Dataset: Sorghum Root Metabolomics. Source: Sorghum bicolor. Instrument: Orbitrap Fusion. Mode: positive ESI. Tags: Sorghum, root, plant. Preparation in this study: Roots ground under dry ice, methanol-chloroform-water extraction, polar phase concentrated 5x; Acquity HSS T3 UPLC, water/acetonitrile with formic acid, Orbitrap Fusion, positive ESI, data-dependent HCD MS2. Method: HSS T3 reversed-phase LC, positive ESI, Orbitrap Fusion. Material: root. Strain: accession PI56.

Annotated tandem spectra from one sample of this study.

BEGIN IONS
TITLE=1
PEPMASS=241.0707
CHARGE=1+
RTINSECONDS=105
97.028 100 C5H5O2+ (loss of C6H8O4)
241.071 14 C11H13O6+ (precursor)
81.033 11 C5H5O+ (loss of C6H8O5)
137.023 9 C7H5O3+ (loss of C4H8O3)
85.028 8 C4H5O2+ (loss of C7H8O4)
151.038 7 C8H7O3+ (loss of C3H6O3)
139.039 6 C7H7O3+ (loss of C4H6O3)
123.044 5 C7H7O2+ (loss of C4H6O4)
113.022 5 C5H5O3+ (loss of C6H8O3)
83.049 5 C5H7O+ (loss of C6H6O5)
107.048 5 C7H7O+ (loss of C4H6O5)
138.032 4
122.163 4
87.087 4
END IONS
Composition C11H13O6+; not identified further.

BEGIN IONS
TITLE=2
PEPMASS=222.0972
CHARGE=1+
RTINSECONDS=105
81.033 100 C5H5O+ (loss of C3H11NO5)
97.028 36 C5H5O2+ (loss of C3H11NO4)
177.095 7
95.049 5 C6H7O+ (loss of C2H9NO5)
109.028 5 C6H5O2+ (loss of C2H11NO4)
91.054 3
128.135 3
104.042 3
131.050 3
END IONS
Composition C8H16NO6+; not identified further.
Ranked candidates: 17% CC(=O)OC1C2OCC(O2)C(O)C1O as [M+NH4]+; 15% CC(=O)OC1C(O)C2COC(O2)C1O as [M+NH4]+; 5% N-Acetyl-glucopyranosylamine, CC(=O)NC1OC(CO)C(O)C(O)C1O as [M+H]+; 4% 4,6,10,12-tetraoxatricyclo[7.3.0.03,7]dodecane-2,8-diol, OC1C2OCOC2C(O)C2OCOC12 as [M+NH4]+; 59% not listed

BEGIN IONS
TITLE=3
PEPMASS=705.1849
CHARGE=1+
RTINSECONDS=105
543.132 100 C23H27O15+ (loss of C4H11NaO5)
705.185 52 C27H38NaO20+ (precursor)
381.079 38 C15H18NaO10+
525.124 16
363.071 13
200.043 9
307.939 5
319.216 5
626.262 5
160.862 5
197.915 5
185.923 5
END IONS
C27H38NaO20+; most likely C27H38O20 as [M+Na]+. No structure assigned.

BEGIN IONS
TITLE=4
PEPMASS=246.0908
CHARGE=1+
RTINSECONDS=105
169.067 100 C7H11N3S+•
143.027 75 C5H7N2OS+ (loss of C4H9NO2)
184.090 53 C8H14N3S+ (loss of CH2O3)
115.032 43 C4H7N2S+ (loss of C5H9NO3)
118.086 30 C5H12NO2+ (loss of C4H4N2OS)
125.016 12 C5H5N2S+ (loss of C4H11NO3)
114.024 10
202.101 10 C8H16N3OS+ (loss of CO2)
129.011 9 C4H5N2OS+ (loss of C5H11NO2)
102.091 9 C5H12NO+ (loss of C4H4N2O2S)
138.024 8
100.075 6 C5H10NO+ (loss of C4H6N2O2S)
101.016 6 C3H5N2S+ (loss of C6H11NO3)
168.059 3
END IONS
Composition C9H16N3O3S+; not identified further. Likely class: Carboxylic acids and derivatives.

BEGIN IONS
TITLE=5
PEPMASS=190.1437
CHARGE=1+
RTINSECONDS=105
84.044 100 C4H6NO+ (loss of C5H14O2)
128.070 39 C6H10NO2+ (loss of C3H10O)
114.055 21
86.060 11 C4H8NO+ (loss of C5H12O2)
132.065 10 C5H10NO3+ (loss of C4H10)
174.075 10
130.050 6
127.086 6
145.141 5
110.060 4 C6H8NO+ (loss of C3H12O2)
148.029 4
END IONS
Composition C9H20NO3+; not identified further. Likely class: Carboxylic acids and derivatives.
Ranked candidates for C9H19NO3 [M+H]+: 28% CCCC(C)NC(C(=O)O)C(C)O; 72% not listed

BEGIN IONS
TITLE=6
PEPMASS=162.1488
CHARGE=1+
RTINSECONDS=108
144.138 100 C8H18NO+ (loss of H2O)
85.064 48 C5H9O+ (loss of C3H11NO)
84.044 36
162.148 15 C8H20NO2+ (precursor)
98.060 14
100.112 5 C6H14N+ (loss of C2H6O2)
85.028 4
87.081 3
118.123 3
116.070 3
102.091 3
102.055 3
149.921 2
END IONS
Best ion formula, uncertain: C8H20NO2+.
Ranked candidates: 6% 2,4-dihydroxypentyl(trimethyl)azanium, CC(O)CC(O)C[N+](C)(C)C as [M]+; 4% octanoate, CCCCCCCC(=O)O as [M+NH4]+; 90% not listed

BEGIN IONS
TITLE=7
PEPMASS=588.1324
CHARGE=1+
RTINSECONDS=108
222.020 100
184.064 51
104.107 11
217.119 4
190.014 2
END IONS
Unassigned.

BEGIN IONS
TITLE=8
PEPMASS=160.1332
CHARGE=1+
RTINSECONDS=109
101.059 100 C5H9O2+ (loss of C3H9N)
160.133 33 C8H18NO2+ (precursor)
83.049 23 C5H7O+ (loss of C3H11NO)
114.091 3
END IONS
Composition C8H18NO2+; not identified further.
Ranked candidates for C8H18NO2 [M]+: 46% (2-hydroxy-4-oxopentyl)-trimethylazanium, CC(=O)CC(O)C[N+](C)(C)C; 54% not listed

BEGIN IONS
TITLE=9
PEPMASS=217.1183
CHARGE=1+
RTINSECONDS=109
116.070 100 C5H10NO2+ (loss of C4H7NO2)
154.086 15 C8H12NO2+ (loss of CH5NO2)
126.091 14 C7H12NO+ (loss of C2H5NO3)
130.049 5 C5H8NO3+ (loss of C4H9NO)
84.044 4 C4H6NO+ (loss of C5H11NO3)
122.133 3
95.131 3
END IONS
Composition C9H17N2O4+; not identified further. Likely class: Carboxylic acids and derivatives.

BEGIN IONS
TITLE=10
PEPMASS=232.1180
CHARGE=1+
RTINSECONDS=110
128.070 100 C6H10NO2+ (loss of C4H8O3)
86.096 41 C5H12N+ (loss of C5H6O5)
114.055 35 C5H8NO2+ (loss of C5H10O3)
174.076 23 C7H12NO4+ (loss of C3H6O)
141.065 22
113.071 12
84.044 12 C4H6NO+ (loss of C6H12O4)
138.066 11 C8H10O2+•
130.050 10 C5H8NO3+ (loss of C5H10O2)
146.081 10 C6H12NO3+ (loss of C4H6O2)
201.098 10
112.086 10
84.080 9 C5H10N+ (loss of C5H8O5)
130.097 9
END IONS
Composition C10H18NO5+; not identified further. Likely class: Carboxylic acids and derivatives.
Ranked candidates for C10H17NO5 [M+H]+: 14% CC(=O)CC(C)NC(CCC(=O)O)C(=O)O (in silico); 4% aminoadipic-acid-C4:0, CCCC(=O)NC(CCCC(=O)O)C(=O)O; 82% not listed

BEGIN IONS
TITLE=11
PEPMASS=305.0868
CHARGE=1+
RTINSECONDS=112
143.034 100 C6H7O4+ (loss of C6H10O5)
85.028 20 C4H5O2+
125.023 11 C6H5O3+ (loss of C6H12O6)
126.031 10
97.028 9 C5H5O2+
186.076 6
127.039 4 C6H7O3+ (loss of C6H10O6)
114.054 4
109.028 2
81.033 2
END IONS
C12H17O9+; most likely C12H16O9 as [M+H]+. No structure assigned.
Ranked candidates for C12H16O9 [M+H]+: 45% O=c1cc(COC2OC(CO)C(O)C(O)C2O)occ1O; 4% O=c1cc(CO)occ1OC1OC(CO)C(O)C(O)C1O; 51% not listed

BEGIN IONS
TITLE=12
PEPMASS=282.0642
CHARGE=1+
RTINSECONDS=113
86.096 100 C5H12N+ (loss of C4H4O7S)
136.061 36
161.059 19
132.102 19 C6H14NO2+ (loss of C3H2O5S)
99.080 18 C6H11O+ (loss of C3H5NO6S)
150.077 18
85.065 17 C5H9O+ (loss of C4H7NO6S)
121.084 14
112.076 13 C6H10NO+ (loss of C3H6O6S)
124.075 13 C7H10NO+ (loss of C2H6O6S)
160.097 11 C7H14NO3+ (loss of C2H2O4S)
122.060 9 C7H8NO+ (loss of C2H8O6S)
201.055 8
142.085 8 C7H12NO2+ (loss of C2H4O5S)
END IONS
Composition C9H16NO7S+; not identified further. Another ion of the same compound would help confirm this.

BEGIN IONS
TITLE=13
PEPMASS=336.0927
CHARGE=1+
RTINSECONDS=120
194.044 100 C9H8NO4+ (loss of C3H10O6)
212.055 83 C9H10NO5+ (loss of C3H8O5)
208.060 72 C10H10NO4+ (loss of C2H8O6)
84.044 45 C4H6NO+
143.033 39 C6H7O4+ (loss of C6H11NO6)
226.071 35 C10H12NO5+ (loss of C2H6O5)
166.049 35 C8H8NO3+ (loss of C4H10O7)
102.054 31 C4H8NO2+
130.049 29 C5H8NO3+
176.034 28 C9H6NO3+ (loss of C3H12O7)
174.039 28 C6H8NO5+ (loss of C6H10O5)
138.018 21 C6H4NO3+ (loss of C6H14O7)
170.044 18 C7H8NO4+ (loss of C5H10O6)
222.039 14 C10H8NO5+ (loss of C2H10O5)
END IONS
Composition C12H18NO10+; not identified further. Likely class: Carboxylic acids and derivatives.

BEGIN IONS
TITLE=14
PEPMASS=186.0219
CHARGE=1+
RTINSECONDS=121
112.021 100 C5H6NS+ (loss of C2H2O3)
140.016 31 C6H6NOS+ (loss of CH2O2)
186.022 17 C7H8NO3S+ (precursor)
158.027 15 C6H8NO2S+ (loss of CO)
112.075 14
96.044 8 C5H6NO+ (loss of C2H2O2S)
124.039 8 C6H6NO2+ (loss of CH2OS)
104.106 8
138.055 8 C7H8NO2+ (loss of OS)
84.044 8 C4H6NO+ (loss of C3H2O2S)
140.070 8
114.054 7 C5H8NO2+ (loss of C2OS)
122.023 6 C6H4NO2+ (loss of CH4OS)
98.060 6 C5H8NO+ (loss of C2O2S)
END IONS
Composition C7H8NO3S+; not identified further. Likely class: Carboxylic acids and derivatives.

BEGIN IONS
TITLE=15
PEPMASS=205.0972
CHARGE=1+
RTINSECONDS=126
162.055 100 C9H8NO2+ (loss of C2H5N)
144.044 52 C9H6NO+ (loss of C2H7NO)
178.050 25
116.016 13
134.060 10 C8H8NO+ (loss of C3H5NO)
116.049 9 C8H6N+ (loss of C3H7NO2)
147.063 4
132.044 4
107.049 4
144.011 3
119.068 3
122.060 3
119.049 3
106.065 3
END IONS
Composition C11H13N2O2+; not identified further.

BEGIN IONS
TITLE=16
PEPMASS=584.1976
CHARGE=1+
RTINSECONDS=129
120.080 100
166.086 89 C9H12NO2+
149.060 6 C9H9O2+
131.048 5 C9H7O+
303.314 5
371.012 5
458.099 5
END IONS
The ion is best explained as C26H34NO14+.

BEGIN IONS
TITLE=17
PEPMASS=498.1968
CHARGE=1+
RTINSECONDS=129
120.080 100 C8H10N+
166.086 67 C9H12NO2+
149.059 5 C9H9O2+
171.064 5 C8H11O4+
131.048 4
139.039 4
103.054 4
214.957 3
337.417 3
186.161 3
END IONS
Composition C23H32NO11+; not identified further.

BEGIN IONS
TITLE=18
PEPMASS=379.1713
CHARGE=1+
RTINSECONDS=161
116.070 100 C5H10NO2+
217.118 37 C9H17N2O4+ (loss of C6H10O5)
199.107 12 C9H15N2O3+ (loss of C6H12O6)
85.028 3
200.091 3
98.060 3
114.055 3
241.118 3
127.039 3
END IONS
C15H27N2O9+; most likely C15H26N2O9 as [M+H]+. No structure assigned.

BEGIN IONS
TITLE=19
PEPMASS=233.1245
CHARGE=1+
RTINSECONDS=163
128.070 100 C6H10NO2+ (loss of C2H7N3O2)
86.096 89 C5H12N+ (loss of C3H5N3O4)
114.054 42 C5H8NO2+ (loss of C3H9N3O2)
174.076 25 C7H12NO4+ (loss of CH5N3)
141.065 23 C6H9N2O2+ (loss of C2H8N2O2)
138.066 16 C6H8N3O+ (loss of C2H9NO3)
130.097 15 C5H12N3O+ (loss of C3H5NO3)
201.098 13 C7H13N4O3+ (loss of CH4O)
113.070 11 C5H9N2O+ (loss of C3H8N2O3)
112.086 11 C5H10N3+ (loss of C3H7NO4)
102.055 11 C4H8NO2+ (loss of C4H9N3O2)
146.081 10 C6H12NO3+ (loss of C2H5N3O)
132.029 10 C4H6NO4+ (loss of C4H11N3)
170.092 9 C7H12N3O2+ (loss of CH5NO2)
END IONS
C8H17N4O4+; most likely C8H16N4O4 as [M+H]+. No structure assigned. Likely class: Carboxylic acids and derivatives.

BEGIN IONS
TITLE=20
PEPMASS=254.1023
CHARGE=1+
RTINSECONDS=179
153.054 100 C8H9O3+ (loss of C4H7NO2)
125.059 39 C7H9O2+ (loss of C5H7NO3)
111.044 20 C6H7O2+ (loss of C6H9NO3)
148.075 13 C9H10NO+ (loss of C3H6O4)
195.065 6 C10H11O4+ (loss of C2H5NO)
123.044 6 C7H7O2+ (loss of C5H9NO3)
119.049 6 C8H7O+ (loss of C4H9NO4)
177.055 5
91.054 5 C7H7+ (loss of C5H9NO5)
208.097 4
END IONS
C12H16NO5+; most likely C12H15NO5 as [M+H]+. No structure assigned.
Ranked candidates for C12H15NO5 [M+H]+: 35% N-Acetylvanilalanine, COc1cc(CC(NC(C)=O)C(=O)O)ccc1O; 3% 2-acetamido-3-(3-hydroxy-4-methoxyphenyl)propanoic acid, COc1ccc(CC(NC(C)=O)C(=O)O)cc1O; 62% not listed

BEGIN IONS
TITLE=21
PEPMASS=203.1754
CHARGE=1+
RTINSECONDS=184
88.039 100 C3H6NO2+ (loss of C7H17N)
144.101 53 C7H14NO2+ (loss of C3H9N)
203.175 35 C10H23N2O2+ (precursor)
171.149 33 C9H19N2O+ (loss of CH4O)
112.075 17
130.065 7
157.077 5
87.007 5
98.104 4
157.826 3
END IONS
Composition C10H23N2O2+; not identified further. Likely class: Carboxylic acids and derivatives.

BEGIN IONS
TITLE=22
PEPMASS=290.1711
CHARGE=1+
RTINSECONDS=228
173.128 100 C8H17N2O2+ (loss of C4H7NO3)
86.096 93 C5H12N+
128.107 15 C7H14NO+ (loss of C5H10N2O4)
87.055 14 C3H7N2O+
204.159 6 C10H22NO3+ (loss of C2H2N2O2)
106.886 5
END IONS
C12H24N3O5+; most likely C12H23N3O5 as [M+H]+. No structure assigned. Likely class: Carboxylic acids and derivatives.
Ranked candidates for C12H23N3O5 [M+H]+: 8% Leu-Ser-Ala, CC(C)CC(N)C(=O)NC(CO)C(=O)NC(C)C(=O)O; 7% Ser-Leu-Ala, CC(C)CC(NC(=O)C(N)CO)C(=O)NC(C)C(=O)O; 6% Gly-Leu-Thr, CC(C)CC(NC(=O)CN)C(=O)NC(C(=O)O)C(C)O; 79% not listed

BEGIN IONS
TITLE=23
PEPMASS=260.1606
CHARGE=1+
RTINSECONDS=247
86.096 100 C5H12N+ (loss of C6H10N2O4)
84.044 95 C4H6NO+ (loss of C7H16N2O3)
83.060 82 C4H7N2+ (loss of C7H15NO4)
132.102 44 C6H14NO2+ (loss of C5H8N2O2)
196.144 29 C10H18N3O+ (loss of CH2O2 + H2O)
242.150 27 C11H20N3O3+ (loss of H2O)
197.129 14 C10H17N2O2+ (loss of CH5NO2)
129.066 11 C5H9N2O2+ (loss of C6H13NO2)
101.070 7 C4H9N2O+ (loss of C7H13NO3)
END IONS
C11H22N3O4+; most likely C11H21N3O4 as [M+H]+. No structure assigned. Likely class: Carboxylic acids and derivatives.
Ranked candidates for C11H21N3O4 [M+H]+: 13% Gln-Ile, CCC(C)C(NC(=O)C(N)CCC(N)=O)C(=O)O; 4% Gln-Leu, CC(C)CC(NC(=O)C(N)CCC(N)=O)C(=O)O; 83% not listed

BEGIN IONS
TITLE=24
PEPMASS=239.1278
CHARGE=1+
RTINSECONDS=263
131.085 100 C10H11+ (loss of C3H8O4)
149.096 39 C10H13O+ (loss of C3H6O3)
157.101 21 C12H13+ (loss of CH6O4)
142.077 17 C11H10+•
133.101 9 C10H13+ (loss of C3H6O4)
185.096 8 C13H13O+ (loss of 3 H2O)
91.054 8 C7H7+ (loss of C6H12O4)
143.085 8 C11H11+ (loss of C2H8O4)
129.069 8 C10H9+ (loss of C3H10O4)
145.101 8 C11H13+ (loss of C2H6O4)
105.069 8 C8H9+ (loss of C5H10O4)
173.096 7 C12H13O+ (loss of CH6O3)
159.117 7 C12H15+ (loss of CH4O4)
191.106 4
END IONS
Composition C13H19O4+; not identified further.

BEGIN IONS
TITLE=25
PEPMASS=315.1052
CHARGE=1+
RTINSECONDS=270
315.105 100 C12H20NaO8+ (precursor)
185.041 11 C6H10NaO5+ (loss of C6H10O3)
153.052 10 C6H10NaO3+ (loss of C6H10O5)
203.053 3
END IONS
C12H20NaO8+; most likely C12H20O8 as [M+Na]+. No structure assigned.

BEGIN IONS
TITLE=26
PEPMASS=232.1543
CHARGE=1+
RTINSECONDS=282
85.028 100 C4H5O2+ (loss of C7H17NO2)
152.130 5
160.983 4
97.016 4
END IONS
Composition C11H22NO4+; not identified further.

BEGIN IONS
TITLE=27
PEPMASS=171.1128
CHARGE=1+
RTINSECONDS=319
101.070 100 C4H9N2O+ (loss of C4H6O)
153.102 37 C8H13N2O+ (loss of H2O)
171.112 17 C8H15N2O2+ (precursor)
113.070 6 C5H9N2O+ (loss of C3H6O)
84.081 6 C5H10N+ (loss of C3H5NO2)
111.043 6
126.055 5 C6H8NO2+ (loss of C2H7N)
128.005 5
END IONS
Composition C8H15N2O2+; not identified further.

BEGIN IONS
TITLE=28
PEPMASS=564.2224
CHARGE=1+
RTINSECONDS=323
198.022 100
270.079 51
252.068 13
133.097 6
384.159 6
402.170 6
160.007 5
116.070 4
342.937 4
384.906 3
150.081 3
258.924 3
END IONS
No annotation.

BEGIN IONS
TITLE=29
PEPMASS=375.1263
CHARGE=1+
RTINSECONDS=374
289.089 100 C10H18NaO8+ (loss of C4H6O2)
375.126 85 C14H24NaO10+ (precursor)
127.038 37 C6H7O3+
213.074 12 C8H14NaO5+ (loss of C6H10O5)
173.130 8
203.052 7 C6H12NaO6+ (loss of C8H12O4)
185.041 7 C6H10NaO5+ (loss of C8H14O5)
171.161 6
86.096 5
205.072 5
87.041 5
END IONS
C14H24NaO10+; most likely C14H24O10 as [M+Na]+. No structure assigned.

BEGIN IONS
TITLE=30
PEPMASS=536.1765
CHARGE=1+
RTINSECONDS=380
147.044 100 C9H7O2+
164.070 22 C9H10NO2+
123.043 8 C7H7O2+
165.054 8 C9H9O3+
291.085 7 C15H15O6+
185.193 5
427.492 5
157.097 5
END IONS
Composition C25H30NO12+; not identified further.
